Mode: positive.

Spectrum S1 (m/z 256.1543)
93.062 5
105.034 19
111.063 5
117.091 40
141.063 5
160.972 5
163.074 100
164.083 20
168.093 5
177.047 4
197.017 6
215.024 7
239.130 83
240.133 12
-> C13H22NO4+; most likely C13H18O4 as [M+NH4]+. No structure assigned. Likely class: Benzene and substituted derivatives. Observed at 4.1 min.
Peak formulas, by exact mass: 105.034 = C7H5O+; 117.091 = C6H13O2+; 163.074 = C10H11O2+ (loss of C3H11NO2); 239.130 = C13H19O4+ (loss of NH3)

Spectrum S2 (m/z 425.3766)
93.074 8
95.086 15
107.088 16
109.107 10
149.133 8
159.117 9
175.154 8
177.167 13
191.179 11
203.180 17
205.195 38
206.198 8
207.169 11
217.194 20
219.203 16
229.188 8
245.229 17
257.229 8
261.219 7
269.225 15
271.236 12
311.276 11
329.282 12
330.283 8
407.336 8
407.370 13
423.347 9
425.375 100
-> Ion formula C30H49O+; adduct and structure open. Observed at 8.3 min.
Chance of each structure: Betulin, C=C(C)C1CCC2(CO)CCC3(C)C(CCC4C5(C)CCC(O)C(C)(C)C5CCC43C)C12 as [M+H-H2O]+ 0.07; Protopanaxadiol, CC(C)=CCCC(C)(O)C1CCC2(C)C1C(O)CC1C3(C)CCC(O)C(C)(C)C3CCC12C as [M+H-2H2O]+ 0.03; not listed 0.90
Peak formulas, by exact mass: 95.086 = C7H11+; 149.133 = C11H17+; 159.117 = C12H15+; 191.179 = C14H23+; 203.180 = C15H23+; 205.195 = C15H25+; 217.194 = C16H25+; 245.229 = C18H29+; 257.229 = C19H29+; 261.219 = C18H29O+; 269.225 = C20H29+; 311.276 = C23H35+; 329.282 = C23H37O+ (loss of C7H12); 407.370 = C30H47+ (loss of H2O); 425.375 = C30H49O+ (precursor)

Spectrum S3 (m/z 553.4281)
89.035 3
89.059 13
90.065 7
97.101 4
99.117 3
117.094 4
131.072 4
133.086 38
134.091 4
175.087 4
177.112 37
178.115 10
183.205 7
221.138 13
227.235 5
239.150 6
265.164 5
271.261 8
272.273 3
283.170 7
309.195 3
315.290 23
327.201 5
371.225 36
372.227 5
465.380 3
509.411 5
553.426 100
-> C29H61O9+; most likely C29H60O9 as [M+H]+. No structure assigned. Observed at 6.7 min.
Chance of each structure for C29H60O9 [M+H]+: CCCCCCCCCCCCCOCCOCCOCCOCCOCCOCCOCCOCCO 0.18; not listed 0.82
Peak formulas, by exact mass: 89.059 = C4H9O2+; 97.101 = C7H13+; 99.117 = C7H15+; 133.086 = C6H13O3+; 177.112 = C8H17O4+; 221.138 = C10H21O5+; 227.235 = C15H31O+; 239.150 = C10H23O6+; 265.164 = C12H25O6+; 271.261 = C17H35O2+; 315.290 = C19H39O3+; 327.201 = C14H31O8+; 371.225 = C16H35O9+; 465.380 = C25H53O7+ (loss of C4H8O2); 509.411 = C27H57O8+ (loss of C2H4O); 553.426 = C29H61O9+ (precursor)

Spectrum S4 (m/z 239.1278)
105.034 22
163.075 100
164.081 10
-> C13H19O4+; most likely C13H18O4 as [M+H]+. No structure assigned. Likely class: Benzene and substituted derivatives. Observed at 4.0 min.
Chance of each structure for C13H18O4 [M+H]+: 1-(2-hydroxypropoxy)propan-2-yl benzoate, CC(O)COCC(C)OC(=O)c1ccccc1 0.30; 3-(3-hydroxypropoxy)propyl benzoate, O=C(OCCCOCCCO)c1ccccc1 0.12; 2-(2-hydroxypropoxy)propyl benzoate, CC(O)COC(C)COC(=O)c1ccccc1 0.06; 1-(1-hydroxypropan-2-yloxy)propan-2-yl benzoate, CC(CO)OCC(C)OC(=O)c1ccccc1 0.06; 2-(1-hydroxypropan-2-yloxy)propyl benzoate, CC(CO)OC(C)COC(=O)c1ccccc1 0.03; not listed 0.43
Peak formulas, by exact mass: 105.034 = C7H5O+; 163.075 = C10H11O2+ (loss of C3H8O2)

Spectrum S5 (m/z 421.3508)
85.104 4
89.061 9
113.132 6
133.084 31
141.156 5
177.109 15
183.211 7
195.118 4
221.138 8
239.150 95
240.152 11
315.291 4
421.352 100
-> C23H49O6+; most likely C23H48O6 as [M+H]+. No structure assigned. Observed at 6.7 min.
Chance of each structure for C23H48O6 [M+H]+: 2-[2-[2-[2-(2-tridecoxyethoxy)ethoxy]ethoxy]ethoxy]ethanol, CCCCCCCCCCCCCOCCOCCOCCOCCOCCO 0.46; CC(C)CC(C)CC(C)CC(C)COCCOCCOCCOCCOCCO 0.04; CC(C)CC(C)CCCC(C)CCOCCOCCOCCOCCOCCO 0.03; not listed 0.47
Peak formulas, by exact mass: 113.132 = C8H17+; 183.211 = C13H27+; 239.150 = C10H23O6+; 315.291 = C19H39O3+; 421.352 = C23H49O6+ (precursor)

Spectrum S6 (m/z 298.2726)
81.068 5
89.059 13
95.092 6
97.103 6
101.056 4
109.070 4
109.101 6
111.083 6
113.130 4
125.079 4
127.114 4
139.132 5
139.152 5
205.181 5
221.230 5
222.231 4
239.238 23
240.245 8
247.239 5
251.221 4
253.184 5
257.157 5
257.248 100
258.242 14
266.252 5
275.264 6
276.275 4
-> Ion formula C18H36NO2+; adduct and structure open. Observed at 7.7 min.
Peak formulas, by exact mass: 81.068 = C6H9+; 97.103 = C7H13+; 109.101 = C8H13+; 239.238 = C16H31O+ (loss of C2H5NO); 257.248 = C16H33O2+ (loss of C2H3N); 258.242 = C15H32NO2+ (loss of C3H4)

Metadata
Species: Homo sapiens
Instrument: maXis
Preparation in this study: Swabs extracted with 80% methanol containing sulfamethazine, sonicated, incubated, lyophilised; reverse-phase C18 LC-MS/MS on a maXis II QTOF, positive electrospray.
This injection: extract: 80% methanol; clinical group: deceased; method: reverse phase C18, positive ESI, maXis II; treatment: decomposition of donor body outdoors; material: skin swab
Dataset: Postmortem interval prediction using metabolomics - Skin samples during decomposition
